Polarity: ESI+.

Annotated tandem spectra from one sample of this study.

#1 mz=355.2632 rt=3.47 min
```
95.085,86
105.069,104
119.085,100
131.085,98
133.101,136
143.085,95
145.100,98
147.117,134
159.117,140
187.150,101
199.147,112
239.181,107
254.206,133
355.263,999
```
Ion C24H35O2+, likely [M+H-2H2O]+ of C24H38O4; structure open. Likely class: Steroids and steroid derivatives. (p = 0.97).
Candidates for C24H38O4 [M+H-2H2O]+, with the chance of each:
  Apocholic acid, CC(CCC(=O)O)C1CCC2=C3CCC4CC(O)CCC4(C)C3CC(O)C21C 22%
  CC(CCC(=O)O)=C1CCC2C3C(O)CC4CC(O)CCC4(C)C3CCC12C 4%
  7alpha,12alpha-Dihydroxy-5beta-chol-3-en-24-oic Acid, CC(CCC(=O)O)C1CCC2C3C(O)CC4C=CCCC4(C)C3CC(O)C12C 3%
  none of these 71%

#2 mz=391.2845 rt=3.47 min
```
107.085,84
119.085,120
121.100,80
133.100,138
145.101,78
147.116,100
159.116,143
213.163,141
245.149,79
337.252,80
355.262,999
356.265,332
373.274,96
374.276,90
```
Main product ions: 355.262 C24H35O2+, 213.163 C16H21+, 159.116 C12H15+, 133.100 C10H13+. cholic acid, CC(CCC(=O)O)C1CCC2C3C(O)CC4CC(O)CCC4(C)C3CC(O)C12C or a close isomer (C24H40O5, [M+H-H2O]+). Likely class: Steroids and steroid derivatives. (p = 0.95).
Candidates, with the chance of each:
  3alpha,12alpha-Dihydroxy-5beta-chol-8-en-24-oic Acid, CC(CCC(=O)O)C1CCC2C3=C(CC(O)C21C)C1(C)CCC(O)CC1CC3 as [M+H]+ 16%
  cholic acid, CC(CCC(=O)O)C1CCC2C3C(O)CC4CC(O)CCC4(C)C3CC(O)C12C as [M+H-H2O]+ 10%
  avicholic acid, CC(CCC(=O)O)C1C(O)CC2C3C(O)CC4CC(O)CCC4(C)C3CCC21C as [M+H-H2O]+ 3%
  none of these 71%

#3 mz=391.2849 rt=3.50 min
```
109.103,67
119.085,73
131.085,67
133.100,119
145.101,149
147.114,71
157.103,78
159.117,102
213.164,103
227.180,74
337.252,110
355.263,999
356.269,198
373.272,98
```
Peaks explained: 355.263 C24H35O2+, 337.252 C24H33O+, 213.164 C16H21+, 145.101 C11H13+. Ion formula C24H39O4+; adduct and structure open. Likely class: Steroids and steroid derivatives. (p = 1.00)

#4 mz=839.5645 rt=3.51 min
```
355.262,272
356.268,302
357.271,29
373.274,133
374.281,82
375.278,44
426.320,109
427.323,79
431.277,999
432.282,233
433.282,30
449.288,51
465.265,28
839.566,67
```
Assigned ions: 427.323 C28H43O3+, 373.274 C24H37O3+. Ion formula C48H80NaO10+; adduct and structure open. Likely class: Steroids and steroid derivatives. (p = 1.00)

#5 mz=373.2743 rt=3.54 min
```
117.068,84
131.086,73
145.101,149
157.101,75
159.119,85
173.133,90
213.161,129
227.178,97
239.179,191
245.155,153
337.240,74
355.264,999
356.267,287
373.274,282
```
cholic acid, CC(CCC(=O)O)C1CCC2C3C(O)CC4CC(O)CCC4(C)C3CC(O)C12C or a close isomer (C24H40O5, [M+H-2H2O]+). Likely class: Steroids and steroid derivatives. (p = 0.95).
Candidates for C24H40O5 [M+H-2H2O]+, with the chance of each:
  cholic acid, CC(CCC(=O)O)C1CCC2C3C(O)CC4CC(O)CCC4(C)C3CC(O)C12C 48%
  CC(CCC(=O)O)C1CC2C3C(O)CC4CC(O)CCC4(C)C3CC(O)C2(C)C1 4%
  avicholic acid, CC(CCC(=O)O)C1C(O)CC2C3C(O)CC4CC(O)CCC4(C)C3CCC21C 4%
  3alpha,12alpha,15alpha-Trihydroxy-5beta-cholan-24-oic Acid, CC(CCC(=O)O)C1CC(O)C2C3CCC4CC(O)CCC4(C)C3CC(O)C12C 3%
  3alpha,12alpha,16alpha-Trihydroxy-5beta-cholan-24-oic Acid, CC(CCC(=O)O)C1C(O)CC2C3CCC4CC(O)CCC4(C)C3CC(O)C21C 3%
  none of these 38%

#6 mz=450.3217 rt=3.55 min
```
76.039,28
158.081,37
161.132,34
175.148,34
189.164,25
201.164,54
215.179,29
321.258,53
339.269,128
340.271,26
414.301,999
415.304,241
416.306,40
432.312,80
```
Neutral losses: H2O (water) to 432.312, H4O2 (two waters) to 414.301. [M+H]+, C26H43NO5, CC(CCC(=O)NCC(=O)O)C1CCC2C3C(O)CC4CC(O)CCC4(C)C3CCC12C, Glycoursodeoxycholic acid [level 2] The isomer glycodeoxycholic acid (CC(CCC(=O)NCC(=O)O)C1CCC2C3CCC4CC(O)CCC4(C)C3CC(O)C12C) fits about as well. Class: Lipids and lipid-like molecules > Steroids and steroid derivatives.

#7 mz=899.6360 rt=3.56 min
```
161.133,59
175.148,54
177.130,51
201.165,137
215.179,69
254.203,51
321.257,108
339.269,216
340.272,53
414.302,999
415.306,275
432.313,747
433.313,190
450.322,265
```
Peaks explained: 450.322 C26H44NO5+, 414.302 C26H40NO3+, 339.269 C24H35O+. Ion formula C52H87N2O10+; adduct and structure open. Likely class: Steroids and steroid derivatives. (p = 1.00)

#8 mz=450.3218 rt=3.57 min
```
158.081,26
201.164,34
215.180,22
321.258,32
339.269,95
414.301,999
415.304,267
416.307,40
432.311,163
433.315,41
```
Main product ions: 432.311 C26H42NO4+, 414.301 C26H40NO3+, 339.269 C24H35O+, 201.164 C15H21+. [M+H]+, C26H43NO5, CC(CCC(=O)NCC(=O)O)C1CCC2C3C(O)CC4CC(O)CCC4(C)C3CCC12C, Glycoursodeoxycholic acid [level 2] Alternative with the same formula: Glycohyodeoxycholic acid (CC(CCC(=O)NCC(=O)O)C1CCC2C3CC(O)C4CC(O)CCC4(C)C3CCC12C). Belongs to Steroids and steroid derivatives.

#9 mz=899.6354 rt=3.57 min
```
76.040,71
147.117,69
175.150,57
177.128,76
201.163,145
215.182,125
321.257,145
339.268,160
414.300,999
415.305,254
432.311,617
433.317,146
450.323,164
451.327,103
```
Main product ions: 432.311 C26H42NO4+, 414.300 C26H40NO3+. Ion formula C52H87N2O10+; adduct and structure open. Likely class: Steroids and steroid derivatives. (p = 1.00)

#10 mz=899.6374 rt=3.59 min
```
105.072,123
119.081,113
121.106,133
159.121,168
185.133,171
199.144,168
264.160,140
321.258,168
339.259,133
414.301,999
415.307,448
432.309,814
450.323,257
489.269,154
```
Fragments: 432.309 C26H42NO4+, 414.301 C26H40NO3+, 185.133 C14H17+. Ion formula C52H87N2O10+; adduct and structure open. Likely class: Steroids and steroid derivatives. (p = 1.00)

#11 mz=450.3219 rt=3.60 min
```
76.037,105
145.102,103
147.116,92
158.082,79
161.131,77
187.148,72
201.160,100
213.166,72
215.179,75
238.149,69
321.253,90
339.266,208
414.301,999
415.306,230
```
Fragments: 414.301 C26H40NO3+, 339.266 C24H35O+, 215.179 C16H23+, 161.131 C12H17+, 147.116 C11H15+, 145.102 C11H13+. Ion formula C26H44NO5+; adduct and structure open. Likely class: Steroids and steroid derivatives. May be an in-source fragment. (p = 1.00)

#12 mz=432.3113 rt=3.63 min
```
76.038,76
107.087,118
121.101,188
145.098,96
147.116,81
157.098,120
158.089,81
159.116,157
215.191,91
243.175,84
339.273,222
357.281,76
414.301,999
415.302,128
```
Ion formula C26H42NO4+; adduct and structure open. May be an in-source fragment. (p = 1.00)

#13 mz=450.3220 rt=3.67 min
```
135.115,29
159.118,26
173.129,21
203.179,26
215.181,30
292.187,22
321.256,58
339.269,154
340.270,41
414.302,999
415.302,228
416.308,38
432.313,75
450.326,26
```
Peaks explained: 414.302 C26H40NO3+, 339.269 C24H35O+. Ion formula C26H44NO5+; adduct and structure open. Likely class: Steroids and steroid derivatives. May be an in-source fragment. (p = 1.00)

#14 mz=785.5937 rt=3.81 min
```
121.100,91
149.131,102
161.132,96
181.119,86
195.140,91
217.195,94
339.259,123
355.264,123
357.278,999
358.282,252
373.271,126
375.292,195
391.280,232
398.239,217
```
Peaks explained: 373.271 C24H37O3+, 357.278 C24H37O2+, 355.264 C24H35O2+. Ion formula C48H81O8+; adduct and structure open. (p = 0.99)

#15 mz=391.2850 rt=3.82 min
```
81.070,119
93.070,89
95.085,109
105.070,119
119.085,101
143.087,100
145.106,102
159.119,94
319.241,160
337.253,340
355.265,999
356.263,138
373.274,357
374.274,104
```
Main product ions: 373.274 C24H37O3+, 355.265 C24H35O2+, 337.253 C24H33O+. Ion formula C24H39O4+; adduct and structure open. Likely class: Steroids and steroid derivatives. (p = 0.99)

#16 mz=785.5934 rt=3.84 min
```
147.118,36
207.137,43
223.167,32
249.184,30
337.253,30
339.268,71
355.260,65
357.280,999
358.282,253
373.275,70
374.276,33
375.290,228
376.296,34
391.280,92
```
Main product ions: 375.290 C24H39O3+, 373.275 C24H37O3+, 357.280 C24H37O2+, 339.268 C24H35O+. Ion formula C48H81O8+; adduct and structure open. Likely class: Steroids and steroid derivatives. (p = 1.00).
Candidates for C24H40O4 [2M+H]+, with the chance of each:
  Deoxycholic acid, CC(CCC(=O)O)C1CCC2C3CCC4CC(O)CCC4(C)C3CC(O)C12C 20%
  Isodeoxycholic acid, CC(CCC(=O)O)C1CCC2C3C(O)CC4CCCCC4(C)C3CC(O)C12C 8%
  CC(CCC(=O)O)C1CCC2C3CCC4CC(O)CCC4(C)C3C(O)CC12C 7%
  1beta,3alpha-Dihydroxy-5beta-cholan-24-oic Acid, CC(CCC(=O)O)C1CCC2C3CCC4CC(O)CC(O)C4(C)C3CCC12C 6%
  ChenoDeoxyCholic acid, CC(CCC(=O)O)C1CCC2C3C(O)CC4CC(O)CCC4(C)C3CCC12C 5%
  none of these 54%

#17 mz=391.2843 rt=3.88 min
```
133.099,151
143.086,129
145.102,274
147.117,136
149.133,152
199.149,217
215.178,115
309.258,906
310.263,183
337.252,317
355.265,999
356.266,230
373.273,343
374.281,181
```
Assigned ions: 373.273 C24H37O3+, 355.265 C24H35O2+, 337.252 C24H33O+, 309.258 C23H33+, 199.149 C15H19+, 145.102 C11H13+. 12-Ketolithocholic acid, C24H38O4, [M+H]+, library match (level 2). SMILES C12(C)C(=O)CC3C(CCC4CC(O)CCC43C)C1CCC2C(C)CCC(=O)O. Class: Steroids and steroid derivatives.

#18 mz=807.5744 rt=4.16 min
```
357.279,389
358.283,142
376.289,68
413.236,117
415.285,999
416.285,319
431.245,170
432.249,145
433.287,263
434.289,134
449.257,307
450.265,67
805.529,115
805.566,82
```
Fragments: 415.285 C26H39O4+, 357.279 C24H37O2+. Ion formula C48H80NaO8+; adduct and structure open. Likely class: Steroids and steroid derivatives. (p = 1.00)

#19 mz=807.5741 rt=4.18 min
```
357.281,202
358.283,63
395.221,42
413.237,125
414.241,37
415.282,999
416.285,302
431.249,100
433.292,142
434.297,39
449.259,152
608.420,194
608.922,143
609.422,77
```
Ion formula C48H80NaO8+; adduct and structure open. Likely class: Steroids and steroid derivatives. (p = 1.00)

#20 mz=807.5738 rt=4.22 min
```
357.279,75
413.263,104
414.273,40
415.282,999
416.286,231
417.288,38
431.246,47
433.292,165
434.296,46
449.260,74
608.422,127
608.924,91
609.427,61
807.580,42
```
Fragments: 413.263 C24H38NaO4+, 357.279 C24H37O2+. Ion formula C48H80NaO8+; adduct and structure open. Likely class: Steroids and steroid derivatives. (p = 1.00)
